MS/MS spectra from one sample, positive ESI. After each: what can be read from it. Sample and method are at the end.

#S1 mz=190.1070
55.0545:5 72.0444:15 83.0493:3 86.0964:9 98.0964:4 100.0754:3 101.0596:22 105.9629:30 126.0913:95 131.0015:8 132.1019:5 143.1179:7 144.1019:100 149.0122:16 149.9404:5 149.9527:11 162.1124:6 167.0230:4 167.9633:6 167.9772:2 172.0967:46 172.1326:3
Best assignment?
Composition C8H16NO4+; not identified further. Class: Carboxylic acids and derivatives. Observed at 2.3 min.
Assigned peaks: m/z 172.0967 C8H14NO3+ loss of H2O; m/z 162.1124 C7H16NO3+ loss of CO; m/z 144.1019 C7H14NO2+ loss of CH2O2; m/z 132.1019 C6H14NO2+ loss of C2H2O2; m/z 126.0913 C7H12NO+ loss of CH2O2 + H2O; m/z 101.0596 C5H9O2+ loss of C3H7NO2; m/z 98.0964 C6H12N+ loss of C2H4O4; m/z 86.0964 C5H12N+; m/z 72.0444 C3H6NO+; m/z 55.0545 C4H7+

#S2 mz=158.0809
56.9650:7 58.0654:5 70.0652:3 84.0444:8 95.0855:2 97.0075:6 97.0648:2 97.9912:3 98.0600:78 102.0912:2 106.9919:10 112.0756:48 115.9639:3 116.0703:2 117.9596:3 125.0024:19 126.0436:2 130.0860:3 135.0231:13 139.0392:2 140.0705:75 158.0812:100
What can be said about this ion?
Composition C7H12NO3+; not identified further. Observed at 2.3 min.
Assigned peaks: m/z 158.0812 C7H12NO3+ (precursor); m/z 140.0705 C7H10NO2+ loss of H2O; m/z 130.0860 C6H12NO2+ loss of CO; m/z 112.0756 C6H10NO+ loss of CH2O2; m/z 98.0600 C5H8NO+ loss of C2H4O2; m/z 84.0444 C4H6NO+ loss of C3H6O2; m/z 58.0654 C3H8N+

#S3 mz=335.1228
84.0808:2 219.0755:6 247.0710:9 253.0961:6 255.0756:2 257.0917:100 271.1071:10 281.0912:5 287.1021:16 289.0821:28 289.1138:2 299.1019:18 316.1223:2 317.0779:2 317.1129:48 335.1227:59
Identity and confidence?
C16H19N2O6+; most likely C16H18N2O6 as [M+H]+. No structure assigned. Observed at 2.3 min.
Assigned peaks: m/z 335.1227 C16H19N2O6+ (precursor); m/z 317.1129 C16H17N2O5+ loss of H2O; m/z 299.1019 C16H15N2O4+ loss of 2 H2O; m/z 289.0821 C14H13N2O5+ loss of C2H6O; m/z 287.1021 C15H15N2O4+ loss of CH4O2; m/z 281.0912 C16H13N2O3+ loss of 3 H2O; m/z 271.1071 C15H15N2O3+ loss of CH2O2 + H2O; m/z 257.0917 C14H13N2O3+ loss of C2H6O3; m/z 253.0961 C15H13N2O2+ loss of CH6O4; m/z 247.0710 C12H11N2O4+ loss of C4H8O2; m/z 219.0755 C11H11N2O3+

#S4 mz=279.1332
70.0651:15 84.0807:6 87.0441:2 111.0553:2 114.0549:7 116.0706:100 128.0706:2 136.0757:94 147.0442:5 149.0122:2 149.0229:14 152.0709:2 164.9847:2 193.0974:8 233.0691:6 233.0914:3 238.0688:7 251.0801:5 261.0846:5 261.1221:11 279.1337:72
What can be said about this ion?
C14H19N2O4+; most likely C14H18N2O4 as [M+H]+. No structure assigned. Class: Carboxylic acids and derivatives. Observed at 2.4 min.
Candidates for C14H18N2O4 [M+H]+, with the chance of each: tyrosyl-proline, NC(Cc1ccc(O)cc1)C(=O)N1CCCC1C(=O)O, p=0.30; something else, p=0.70
Assigned peaks: m/z 279.1337 C14H19N2O4+ (precursor); m/z 261.1221 C14H17N2O3+ loss of H2O; m/z 193.0974 C10H13N2O2+ loss of C4H6O2; m/z 149.0229 C8H5O3+; m/z 147.0442 C9H7O2+; m/z 136.0757 C8H10NO+; m/z 116.0706 C5H10NO2+; m/z 114.0549 C5H8NO2+; m/z 84.0807 C5H10N+; m/z 70.0651 C4H8N+

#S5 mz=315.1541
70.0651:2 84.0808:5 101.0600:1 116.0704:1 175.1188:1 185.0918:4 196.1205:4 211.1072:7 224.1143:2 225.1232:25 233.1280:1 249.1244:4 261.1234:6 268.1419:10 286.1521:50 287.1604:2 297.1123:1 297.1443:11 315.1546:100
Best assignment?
C14H23N2O6+; most likely C14H22N2O6 as [M+H]+. No structure assigned. Observed at 2.4 min.
Assigned peaks: m/z 315.1546 C14H23N2O6+ (precursor); m/z 297.1443 C14H21N2O5+ loss of H2O; m/z 286.1521 C13H22N2O5+•; m/z 268.1419 C13H20N2O4+•; m/z 261.1234 C14H17N2O3+ loss of 3 H2O; m/z 225.1232 C11H17N2O3+ loss of C3H6O3; m/z 211.1072 C10H15N2O3+; m/z 185.0918 C8H13N2O3+; m/z 84.0808 C5H10N+; m/z 70.0651 C4H8N+

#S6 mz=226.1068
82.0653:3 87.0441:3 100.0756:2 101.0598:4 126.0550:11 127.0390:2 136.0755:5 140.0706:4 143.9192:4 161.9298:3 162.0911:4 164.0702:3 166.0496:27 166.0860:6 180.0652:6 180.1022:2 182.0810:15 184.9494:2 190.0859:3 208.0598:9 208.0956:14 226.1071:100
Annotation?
Composition C11H16NO4+; not identified further. Observed at 2.4 min.
Assigned peaks: m/z 226.1071 C11H16NO4+ (precursor); m/z 190.0859 C11H12NO2+ loss of 2 H2O; m/z 182.0810 C9H12NO3+ loss of C2H4O; m/z 180.1022 C10H14NO2+ loss of CH2O2; m/z 180.0652 C9H10NO3+ loss of C2H6O; m/z 166.0860 C9H12NO2+ loss of C2H4O2; m/z 166.0496 C8H8NO3+ loss of C3H8O; m/z 164.0702 C9H10NO2+ loss of C2H6O2; m/z 162.0911 C10H12NO+ loss of CH2O2 + H2O; m/z 140.0706 C7H10NO2+ loss of C4H6O2; m/z 136.0755 C8H10NO+ loss of C3H6O3; m/z 127.0390 C6H7O3+ loss of C5H9NO; m/z 126.0550 C6H8NO2+; m/z 101.0598 C5H9O2+; m/z 100.0756 C5H10NO+; m/z 87.0441 C4H7O2+; m/z 82.0653 C5H8N+

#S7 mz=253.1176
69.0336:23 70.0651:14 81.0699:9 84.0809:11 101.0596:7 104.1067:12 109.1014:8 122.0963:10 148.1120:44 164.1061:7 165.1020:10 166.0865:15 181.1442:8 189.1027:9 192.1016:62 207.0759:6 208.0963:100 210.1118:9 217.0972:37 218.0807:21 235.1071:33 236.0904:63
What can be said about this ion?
Composition C12H17N2O4+; not identified further. Observed at 2.4 min.
Assigned peaks: m/z 235.1071 C12H15N2O3+ loss of H2O; m/z 218.0807 C12H12NO3+ loss of H2O + NH3; m/z 217.0972 C12H13N2O2+ loss of 2 H2O; m/z 210.1118 C11H16NO3+ loss of HNCO; m/z 208.0963 C11H14NO3+ loss of CH3NO; m/z 207.0759 C10H11N2O3+ loss of C2H6O; m/z 192.1016 C11H14NO2+ loss of CH3NO2; m/z 189.1027 C11H13N2O+ loss of CH2O2 + H2O; m/z 166.0865 C9H12NO2+ loss of C3H5NO2; m/z 165.1020 C9H13N2O+ loss of C3H4O3; m/z 164.1061 C10H14NO+ loss of C2H3NO3; m/z 148.1120 C10H14N+; m/z 122.0963 C8H12N+; m/z 109.1014 C8H13+; m/z 101.0596 C5H9O2+; m/z 84.0809 C5H10N+; m/z 81.0699 C6H9+; m/z 70.0651 C4H8N+; m/z 69.0336 C4H5O+

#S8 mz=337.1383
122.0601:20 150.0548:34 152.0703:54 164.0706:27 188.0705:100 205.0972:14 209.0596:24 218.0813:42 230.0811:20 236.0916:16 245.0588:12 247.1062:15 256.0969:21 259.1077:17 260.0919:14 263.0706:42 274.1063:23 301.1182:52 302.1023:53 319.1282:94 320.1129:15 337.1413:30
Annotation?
C16H21N2O6+; most likely C16H20N2O6 as [M+H]+. No structure assigned. Observed at 2.4 min.
Assigned peaks: m/z 337.1413 C16H21N2O6+ (precursor); m/z 320.1129 C16H18NO6+ loss of NH3; m/z 319.1282 C16H19N2O5+ loss of H2O; m/z 302.1023 C16H16NO5+ loss of H2O + NH3; m/z 301.1182 C16H17N2O4+ loss of 2 H2O; m/z 274.1063 C15H16NO4+ loss of CH5NO2; m/z 260.0919 C14H14NO4+ loss of C2H7NO2; m/z 259.1077 C14H15N2O3+ loss of C2H6O3; m/z 256.0969 C15H14NO3+ loss of CH7NO3; m/z 236.0916 C12H14NO4+; m/z 230.0811 C13H12NO3+; m/z 218.0813 C12H12NO3+; m/z 209.0596 C14H9O2+; m/z 205.0972 C11H13N2O2+; m/z 188.0705 C11H10NO2+; m/z 164.0706 C9H10NO2+; m/z 152.0703 C8H10NO2+; m/z 150.0548 C8H8NO2+; m/z 122.0601 C7H8NO+

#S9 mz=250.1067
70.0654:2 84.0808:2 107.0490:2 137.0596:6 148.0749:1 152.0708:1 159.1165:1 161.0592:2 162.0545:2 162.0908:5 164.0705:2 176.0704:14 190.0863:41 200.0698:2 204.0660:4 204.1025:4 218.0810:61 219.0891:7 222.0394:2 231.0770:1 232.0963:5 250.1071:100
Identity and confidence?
Composition C13H16NO4+; not identified further. Observed at 2.5 min.
Assigned peaks: m/z 250.1071 C13H16NO4+ (precursor); m/z 232.0963 C13H14NO3+ loss of H2O; m/z 219.0891 C12H13NO3+•; m/z 218.0810 C12H12NO3+ loss of CH4O; m/z 204.1025 C12H14NO2+ loss of CH2O2; m/z 204.0660 C11H10NO3+ loss of C2H6O; m/z 190.0863 C11H12NO2+ loss of C2H4O2; m/z 176.0704 C10H10NO2+ loss of C3H6O2; m/z 162.0908 C10H12NO+ loss of C3H4O3; m/z 137.0596 C8H9O2+

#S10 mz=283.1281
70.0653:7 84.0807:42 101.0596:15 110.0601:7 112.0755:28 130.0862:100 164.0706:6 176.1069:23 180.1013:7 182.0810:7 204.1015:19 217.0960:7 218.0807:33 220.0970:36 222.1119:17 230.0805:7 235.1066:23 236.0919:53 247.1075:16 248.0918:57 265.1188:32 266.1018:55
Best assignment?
Composition C13H19N2O5+; not identified further. Observed at 2.5 min.
Assigned peaks: m/z 266.1018 C13H16NO5+ loss of NH3; m/z 265.1188 C13H17N2O4+ loss of H2O; m/z 248.0918 C13H14NO4+ loss of H2O + NH3; m/z 247.1075 C13H15N2O3+ loss of 2 H2O; m/z 236.0919 C12H14NO4+ loss of CH5NO; m/z 230.0805 C13H12NO3+ loss of 2 H2O + NH3; m/z 222.1119 C12H16NO3+ loss of CH3NO2; m/z 220.0970 C12H14NO3+ loss of CH5NO2; m/z 218.0807 C12H12NO3+ loss of CH7NO2; m/z 204.1015 C12H14NO2+ loss of CH5NO3; m/z 182.0810 C9H12NO3+; m/z 180.1013 C10H14NO2+; m/z 176.1069 C11H14NO+; m/z 164.0706 C9H10NO2+; m/z 130.0862 C6H12NO2+; m/z 112.0755 C6H10NO+; m/z 110.0601 C6H8NO+; m/z 101.0596 C5H9O2+; m/z 84.0807 C5H10N+; m/z 70.0653 C4H8N+

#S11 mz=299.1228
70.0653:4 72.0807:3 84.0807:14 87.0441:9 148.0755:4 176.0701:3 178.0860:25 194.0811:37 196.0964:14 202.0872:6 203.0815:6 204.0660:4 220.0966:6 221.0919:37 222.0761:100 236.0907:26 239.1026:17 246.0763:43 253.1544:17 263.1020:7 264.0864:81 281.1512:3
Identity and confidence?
Composition C13H19N2O6+; not identified further. Observed at 2.5 min.
Assigned peaks: m/z 264.0864 C13H14NO5+ loss of H2O + NH3; m/z 263.1020 C13H15N2O4+ loss of 2 H2O; m/z 246.0763 C13H12NO4+ loss of 2 H2O + NH3; m/z 239.1026 C11H15N2O4+ loss of C2H4O2; m/z 236.0907 C12H14NO4+ loss of CH5NO2; m/z 222.0761 C11H12NO4+ loss of C2H7NO2; m/z 221.0919 C11H13N2O3+ loss of C2H6O3; m/z 220.0966 C12H14NO3+ loss of CH5NO3; m/z 203.0815 C11H11N2O2+ loss of C2H8O4; m/z 196.0964 C10H14NO3+; m/z 194.0811 C10H12NO3+; m/z 178.0860 C10H12NO2+; m/z 87.0441 C4H7O2+; m/z 84.0807 C5H10N+; m/z 70.0653 C4H8N+

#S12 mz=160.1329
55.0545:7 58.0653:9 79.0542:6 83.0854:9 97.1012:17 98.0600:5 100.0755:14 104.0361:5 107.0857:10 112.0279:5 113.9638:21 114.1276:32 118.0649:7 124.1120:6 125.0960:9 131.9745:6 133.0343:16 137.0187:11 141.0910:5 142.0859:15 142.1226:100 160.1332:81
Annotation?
Composition C8H18NO2+; not identified further. Observed at 2.5 min.
Assigned peaks: m/z 160.1332 C8H18NO2+ (precursor); m/z 142.1226 C8H16NO+ loss of H2O; m/z 125.0960 C8H13O+ loss of H2O + NH3; m/z 124.1120 C8H14N+ loss of 2 H2O; m/z 114.1276 C7H16N+ loss of CH2O2; m/z 107.0857 C8H11+ loss of 2 H2O + NH3; m/z 100.0755 C5H10NO+ loss of C3H8O; m/z 98.0600 C5H8NO+ loss of C3H10O; m/z 97.1012 C7H13+ loss of CH5NO2; m/z 83.0854 C6H11+ loss of C2H7NO2; m/z 79.0542 C6H7+ loss of C2H11NO2; m/z 58.0653 C3H8N+; m/z 55.0545 C4H7+

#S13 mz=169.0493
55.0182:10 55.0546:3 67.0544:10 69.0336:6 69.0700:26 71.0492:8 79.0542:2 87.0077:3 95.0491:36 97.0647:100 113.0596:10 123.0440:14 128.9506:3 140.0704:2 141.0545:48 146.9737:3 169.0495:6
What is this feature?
Composition C8H9O4+; not identified further. Observed at 2.5 min.
Candidates for C8H8O4 [M+H]+, with the chance of each: Norcantharidin, O=C1OC(=O)C2C3CCC(O3)C12, p=0.11; something else, p=0.89
Assigned peaks: m/z 169.0495 C8H9O4+ (precursor); m/z 141.0545 C7H9O3+ loss of CO; m/z 123.0440 C7H7O2+ loss of CH2O2; m/z 113.0596 C6H9O2+ loss of C2O2; m/z 97.0647 C6H9O+ loss of C2O3; m/z 95.0491 C6H7O+ loss of C2H2O3; m/z 71.0492 C4H7O+ loss of C4H2O3; m/z 69.0700 C5H9+ loss of C3O4; m/z 69.0336 C4H5O+; m/z 67.0544 C5H7+; m/z 55.0182 C3H3O+

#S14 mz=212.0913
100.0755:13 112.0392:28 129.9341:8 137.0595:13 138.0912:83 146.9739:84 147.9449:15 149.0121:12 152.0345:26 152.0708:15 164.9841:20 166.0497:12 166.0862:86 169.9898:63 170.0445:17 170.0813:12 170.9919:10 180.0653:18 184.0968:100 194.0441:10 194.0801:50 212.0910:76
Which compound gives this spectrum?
Composition C10H14NO4+; not identified further. Observed at 2.5 min.
Assigned peaks: m/z 212.0910 C10H14NO4+ (precursor); m/z 184.0968 C9H14NO3+ loss of CO; m/z 180.0653 C9H10NO3+ loss of CH4O; m/z 170.0813 C8H12NO3+ loss of C2H2O; m/z 170.0445 C7H8NO4+ loss of C3H6; m/z 166.0862 C9H12NO2+ loss of CH2O2; m/z 166.0497 C8H8NO3+ loss of C2H6O; m/z 152.0708 C8H10NO2+ loss of C2H4O2; m/z 152.0345 C7H6NO3+ loss of C3H8O; m/z 138.0912 C8H12NO+ loss of C2H2O3; m/z 137.0595 C8H9O2+ loss of C2H5NO2; m/z 112.0392 C5H6NO2+; m/z 100.0755 C5H10NO+

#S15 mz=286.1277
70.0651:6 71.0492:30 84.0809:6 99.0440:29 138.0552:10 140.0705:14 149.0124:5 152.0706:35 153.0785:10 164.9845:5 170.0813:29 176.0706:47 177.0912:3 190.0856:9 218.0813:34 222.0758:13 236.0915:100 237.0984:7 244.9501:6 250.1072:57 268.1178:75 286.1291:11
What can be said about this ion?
C13H20NO6+; most likely C13H19NO6 as [M+H]+. No structure assigned. Observed at 2.5 min.
Candidates for C13H19NO6 [M+H]+, with the chance of each: COC1=C(N2C(=O)CCC2CO)CC(O)(CO)CC1=O, p=0.10; something else, p=0.90
Assigned peaks: m/z 286.1291 C13H20NO6+ (precursor); m/z 268.1178 C13H18NO5+ loss of H2O; m/z 250.1072 C13H16NO4+ loss of 2 H2O; m/z 236.0915 C12H14NO4+ loss of CH6O2; m/z 222.0758 C11H12NO4+ loss of C2H8O2; m/z 218.0813 C12H12NO3+ loss of CH8O3; m/z 190.0856 C11H12NO2+ loss of C2H8O4; m/z 176.0706 C10H10NO2+; m/z 170.0813 C8H12NO3+; m/z 152.0706 C8H10NO2+; m/z 140.0705 C7H10NO2+; m/z 138.0552 C7H8NO2+; m/z 99.0440 C5H7O2+; m/z 84.0809 C5H10N+; m/z 71.0492 C4H7O+; m/z 70.0651 C4H8N+

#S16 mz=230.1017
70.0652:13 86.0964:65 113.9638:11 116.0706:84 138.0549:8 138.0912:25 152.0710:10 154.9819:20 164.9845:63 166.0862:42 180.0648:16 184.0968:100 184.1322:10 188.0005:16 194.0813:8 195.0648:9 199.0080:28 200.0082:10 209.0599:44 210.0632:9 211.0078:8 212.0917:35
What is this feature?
C10H16NO5+; most likely C10H15NO5 as [M+H]+. No structure assigned. Class: Carboxylic acids and derivatives. Observed at 2.5 min.
Assigned peaks: m/z 212.0917 C10H14NO4+ loss of H2O; m/z 195.0648 C10H11O4+ loss of H2O + NH3; m/z 194.0813 C10H12NO3+ loss of 2 H2O; m/z 184.0968 C9H14NO3+ loss of CH2O2; m/z 180.0648 C9H10NO3+ loss of CH6O2; m/z 166.0862 C9H12NO2+ loss of CH2O2 + H2O; m/z 152.0710 C8H10NO2+ loss of C2H6O3; m/z 138.0912 C8H12NO+ loss of C2H4O4; m/z 138.0549 C7H8NO2+ loss of C3H8O3; m/z 116.0706 C5H10NO2+; m/z 86.0964 C5H12N+; m/z 70.0652 C4H8N+

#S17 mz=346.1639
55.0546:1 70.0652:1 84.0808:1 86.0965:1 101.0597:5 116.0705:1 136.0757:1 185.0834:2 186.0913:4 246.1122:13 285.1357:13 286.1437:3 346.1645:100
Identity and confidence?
The ion is best explained as C19H24NO5+. Observed at 2.5 min.
Assigned peaks: m/z 346.1645 C19H24NO5+ (precursor); m/z 286.1437 C17H20NO3+ loss of C2H4O2; m/z 285.1357 C17H19NO3+•; m/z 246.1122 C14H16NO3+; m/z 186.0913 C12H12NO+; m/z 185.0834 C12H11NO+•; m/z 136.0757 C8H10NO+; m/z 116.0705 C5H10NO2+; m/z 101.0597 C5H9O2+; m/z 86.0965 C5H12N+; m/z 84.0808 C5H10N+; m/z 70.0652 C4H8N+; m/z 55.0546 C4H7+

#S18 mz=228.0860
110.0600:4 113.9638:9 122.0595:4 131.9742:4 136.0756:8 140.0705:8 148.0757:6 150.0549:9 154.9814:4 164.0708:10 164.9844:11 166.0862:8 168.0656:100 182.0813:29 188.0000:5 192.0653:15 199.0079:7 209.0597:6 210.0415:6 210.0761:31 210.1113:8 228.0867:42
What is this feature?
C10H14NO5+; most likely C10H13NO5 as [M+H]+. No structure assigned. Observed at 2.5 min.
Assigned peaks: m/z 228.0867 C10H14NO5+ (precursor); m/z 210.0761 C10H12NO4+ loss of H2O; m/z 192.0653 C10H10NO3+ loss of 2 H2O; m/z 182.0813 C9H12NO3+ loss of CH2O2; m/z 168.0656 C8H10NO3+ loss of C2H4O2; m/z 166.0862 C9H12NO2+ loss of CH2O3; m/z 164.0708 C9H10NO2+ loss of CH2O2 + H2O; m/z 150.0549 C8H8NO2+ loss of C2H6O3; m/z 148.0757 C9H10NO+ loss of CH4O4; m/z 140.0705 C7H10NO2+ loss of C3H4O3; m/z 136.0756 C8H10NO+ loss of C2H4O4; m/z 122.0595 C7H8NO+; m/z 110.0600 C6H8NO+

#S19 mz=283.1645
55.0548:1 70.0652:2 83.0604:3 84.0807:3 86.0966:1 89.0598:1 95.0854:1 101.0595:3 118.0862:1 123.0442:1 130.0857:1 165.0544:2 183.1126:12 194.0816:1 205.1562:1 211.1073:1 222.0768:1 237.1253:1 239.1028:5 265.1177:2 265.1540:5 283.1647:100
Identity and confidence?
Best ion formula, uncertain: C14H23N2O4+. This ion alone may not settle the call. Observed at 2.6 min.
Assigned peaks: m/z 283.1647 C14H23N2O4+ (precursor); m/z 265.1540 C14H21N2O3+ loss of H2O; m/z 239.1028 C11H15N2O4+ loss of C3H8; m/z 211.1073 C10H15N2O3+ loss of C4H8O; m/z 194.0816 C10H12NO3+ loss of C4H11NO; m/z 183.1126 C9H15N2O2+; m/z 165.0544 C9H9O3+; m/z 130.0857 C6H12NO2+; m/z 123.0442 C7H7O2+; m/z 118.0862 C5H12NO2+; m/z 101.0595 C5H9O2+; m/z 95.0854 C7H11+; m/z 86.0966 C5H12N+; m/z 84.0807 C5H10N+; m/z 83.0604 C4H7N2+; m/z 70.0652 C4H8N+; m/z 55.0548 C4H7+

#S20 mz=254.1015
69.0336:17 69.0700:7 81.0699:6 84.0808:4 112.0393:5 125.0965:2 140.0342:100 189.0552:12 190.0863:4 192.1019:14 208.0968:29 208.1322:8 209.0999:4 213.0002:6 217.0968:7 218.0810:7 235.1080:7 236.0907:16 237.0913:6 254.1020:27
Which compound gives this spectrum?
C12H16NO5+; most likely C12H15NO5 as [M+H]+. No structure assigned. Observed at 2.6 min.
Assigned peaks: m/z 254.1020 C12H16NO5+ (precursor); m/z 236.0907 C12H14NO4+ loss of H2O; m/z 218.0810 C12H12NO3+ loss of 2 H2O; m/z 208.0968 C11H14NO3+ loss of CH2O2; m/z 192.1019 C11H14NO2+ loss of CH2O3; m/z 189.0552 C11H9O3+ loss of CH7NO2; m/z 140.0342 C6H6NO3+; m/z 112.0393 C5H6NO2+; m/z 84.0808 C5H10N+; m/z 81.0699 C6H9+; m/z 69.0700 C5H9+; m/z 69.0336 C4H5O+

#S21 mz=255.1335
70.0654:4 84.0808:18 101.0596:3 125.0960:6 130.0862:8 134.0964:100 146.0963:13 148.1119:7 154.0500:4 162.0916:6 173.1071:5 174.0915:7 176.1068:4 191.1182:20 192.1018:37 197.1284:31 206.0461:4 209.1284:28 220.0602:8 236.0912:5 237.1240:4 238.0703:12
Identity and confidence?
C12H19N2O4+; most likely C12H18N2O4 as [M+H]+. No structure assigned. Observed at 2.6 min.
Candidates for C12H18N2O4 [M+H]+, with the chance of each: pyrraline, NC(CCCCn1c(C=O)ccc1CO)C(=O)O, p=0.09; NC(CCCCn1cccc1C(=O)CO)C(=O)O (in silico), p=0.05; something else, p=0.86
Assigned peaks: m/z 237.1240 C12H17N2O3+ loss of H2O; m/z 209.1284 C11H17N2O2+ loss of CH2O2; m/z 197.1284 C10H17N2O2+ loss of C2H2O2; m/z 192.1018 C11H14NO2+ loss of CH5NO2; m/z 191.1182 C11H15N2O+ loss of CH2O2 + H2O; m/z 176.1068 C11H14NO+ loss of CH5NO3; m/z 174.0915 C11H12NO+ loss of CH7NO3; m/z 173.1071 C11H13N2+ loss of CH6O4; m/z 162.0916 C10H12NO+ loss of C2H7NO3; m/z 154.0500 C7H8NO3+; m/z 148.1119 C10H14N+; m/z 146.0963 C10H12N+; m/z 134.0964 C9H12N+; m/z 130.0862 C6H12NO2+; m/z 125.0960 C8H13O+; m/z 84.0808 C5H10N+; m/z 70.0654 C4H8N+

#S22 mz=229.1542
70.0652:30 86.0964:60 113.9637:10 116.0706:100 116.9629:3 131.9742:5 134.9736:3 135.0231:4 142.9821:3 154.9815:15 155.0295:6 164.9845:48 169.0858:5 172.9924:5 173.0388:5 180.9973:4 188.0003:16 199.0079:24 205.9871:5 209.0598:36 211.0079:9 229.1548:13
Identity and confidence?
C11H21N2O3+; most likely C11H20N2O3 as [M+H]+. No structure assigned. Class: Carboxylic acids and derivatives. Observed at 2.6 min.
Candidates for C11H20N2O3 [M+H]+, with the chance of each: Leucylproline, CC(C)CC(N)C(=O)N1CCCC1C(=O)O, p=0.18; H-Ile-Pro-OH, CCC(C)C(N)C(=O)N1CCCC1C(=O)O, p=0.12; something else, p=0.70
Assigned peaks: m/z 229.1548 C11H21N2O3+ (precursor); m/z 169.0858 C9H13O3+ loss of C2H8N2; m/z 116.0706 C5H10NO2+; m/z 86.0964 C5H12N+; m/z 70.0652 C4H8N+

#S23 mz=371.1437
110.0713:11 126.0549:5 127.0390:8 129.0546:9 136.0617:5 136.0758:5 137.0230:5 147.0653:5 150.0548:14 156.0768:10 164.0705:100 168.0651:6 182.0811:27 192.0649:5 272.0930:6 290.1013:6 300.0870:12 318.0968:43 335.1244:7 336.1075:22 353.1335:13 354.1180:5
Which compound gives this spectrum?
Composition C16H23N2O8+; not identified further. Observed at 2.6 min.
Assigned peaks: m/z 354.1180 C16H20NO8+ loss of NH3; m/z 353.1335 C16H21N2O7+ loss of H2O; m/z 336.1075 C16H18NO7+ loss of H2O + NH3; m/z 335.1244 C16H19N2O6+ loss of 2 H2O; m/z 318.0968 C16H16NO6+ loss of 2 H2O + NH3; m/z 300.0870 C16H14NO5+ loss of H9NO3; m/z 290.1013 C15H16NO5+ loss of CH7NO3; m/z 192.0649 C10H10NO3+; m/z 182.0811 C9H12NO3+; m/z 168.0651 C8H10NO3+; m/z 164.0705 C9H10NO2+; m/z 150.0548 C8H8NO2+; m/z 147.0653 C6H11O4+; m/z 137.0230 C7H5O3+; m/z 136.0758 C8H10NO+; m/z 129.0546 C6H9O3+; m/z 127.0390 C6H7O3+; m/z 126.0549 C6H8NO2+

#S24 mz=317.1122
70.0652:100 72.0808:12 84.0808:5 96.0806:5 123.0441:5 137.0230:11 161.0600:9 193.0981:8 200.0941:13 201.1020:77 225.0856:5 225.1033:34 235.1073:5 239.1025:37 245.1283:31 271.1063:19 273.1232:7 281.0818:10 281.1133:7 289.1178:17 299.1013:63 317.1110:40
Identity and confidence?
Best ion formula, uncertain: C16H17N2O5+. Observed at 2.7 min.
Assigned peaks: m/z 317.1110 C16H17N2O5+ (precursor); m/z 299.1013 C16H15N2O4+ loss of H2O; m/z 289.1178 C15H17N2O4+ loss of CO; m/z 273.1232 C15H17N2O3+ loss of CO2; m/z 245.1283 C14H17N2O2+ loss of C2O3; m/z 235.1073 C12H15N2O3+ loss of C4H2O2; m/z 201.1020 C12H13N2O+; m/z 200.0941 C12H12N2O+•; m/z 161.0600 C10H9O2+; m/z 137.0230 C7H5O3+; m/z 123.0441 C7H7O2+; m/z 96.0806 C6H10N+; m/z 84.0808 C5H10N+; m/z 72.0808 C4H10N+; m/z 70.0652 C4H8N+

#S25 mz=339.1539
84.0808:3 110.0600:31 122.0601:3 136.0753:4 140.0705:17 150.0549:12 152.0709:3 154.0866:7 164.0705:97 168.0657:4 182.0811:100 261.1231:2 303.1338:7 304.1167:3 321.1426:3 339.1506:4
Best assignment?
Composition C16H23N2O6+; not identified further. Observed at 2.7 min.
Assigned peaks: m/z 303.1338 C16H19N2O4+ loss of 2 H2O; m/z 182.0811 C9H12NO3+; m/z 164.0705 C9H10NO2+; m/z 154.0866 C8H12NO2+; m/z 150.0549 C8H8NO2+; m/z 140.0705 C7H10NO2+; m/z 136.0753 C8H10NO+; m/z 110.0600 C6H8NO+

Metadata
Organism: Equus quagga boehmi
MS platform: Q Exactive
Material: feces
Extract: 50% methanol
Method: LC-MS/MS, Q Exactive, DDA
Study: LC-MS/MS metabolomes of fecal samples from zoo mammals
Tags: Feces
Repository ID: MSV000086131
